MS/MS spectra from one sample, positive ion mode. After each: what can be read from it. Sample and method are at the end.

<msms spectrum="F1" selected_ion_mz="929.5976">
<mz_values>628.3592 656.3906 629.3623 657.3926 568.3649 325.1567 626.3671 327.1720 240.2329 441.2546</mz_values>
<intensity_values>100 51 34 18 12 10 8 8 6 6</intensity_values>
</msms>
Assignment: Unassigned. tR 18.8 min.

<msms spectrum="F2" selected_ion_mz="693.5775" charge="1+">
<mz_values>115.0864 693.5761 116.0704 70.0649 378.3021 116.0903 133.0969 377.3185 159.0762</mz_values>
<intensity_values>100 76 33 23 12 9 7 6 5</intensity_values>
<ann>"C5H11N2O+" "C41H77N2O6+ precursor" "C5H10NO2+" "C4H8N+" "" "" "C5H13N2O2+" "C28H41+" "C6H11N2O3+"</ann>
</msms>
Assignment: Likely formula C41H76N2O6 ([M+H]+, ion C41H77N2O6+). Confidence 0.95. tR 21.8 min.

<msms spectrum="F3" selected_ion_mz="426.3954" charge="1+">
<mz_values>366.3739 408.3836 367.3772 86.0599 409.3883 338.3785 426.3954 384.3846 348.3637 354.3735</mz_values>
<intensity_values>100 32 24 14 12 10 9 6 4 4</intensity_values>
<ann>"C24H48NO+ (loss of C2H4O2)" "C26H50NO2+ (loss of H2O)" "" "C4H8NO+" "" "C23H48N+ (loss of C3H4O3)" "C26H52NO3+ precursor" "C24H50NO2+ (loss of C2H2O)" "C24H46N+ (loss of C2H6O3)" ""</ann>
</msms>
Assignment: Likely formula C26H51NO3 ([M+H]+, ion C26H52NO3+). Confidence 0.86. tR 18.5 min.
Chance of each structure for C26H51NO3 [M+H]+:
CCCCCCCCCCCCCCCCCCCCCC(=O)C(CO)NC(C)=O (in silico), p=0.12
other, p=0.88

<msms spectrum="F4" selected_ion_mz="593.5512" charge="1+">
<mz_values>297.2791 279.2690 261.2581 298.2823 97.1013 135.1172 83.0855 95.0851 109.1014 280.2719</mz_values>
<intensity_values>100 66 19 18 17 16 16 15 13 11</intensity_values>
<ann>"C19H37O2+" "C19H35O+" "C19H33+" "" "C7H13+" "C10H15+" "C6H11+" "C7H11+" "C8H13+" ""</ann>
</msms>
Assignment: The ion is C38H73O4+. Confidence 0.98. tR 17.0 min.

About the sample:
Source: Burkholderia cenocepacia
Acquired on: impact II
Preparation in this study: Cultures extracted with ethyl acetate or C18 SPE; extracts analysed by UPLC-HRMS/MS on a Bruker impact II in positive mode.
Genotype: wild type
Extract: ethyl acetate
Medium: M9 minimal medium
Strain: K56-2
Method: positive mode, impact II
Title: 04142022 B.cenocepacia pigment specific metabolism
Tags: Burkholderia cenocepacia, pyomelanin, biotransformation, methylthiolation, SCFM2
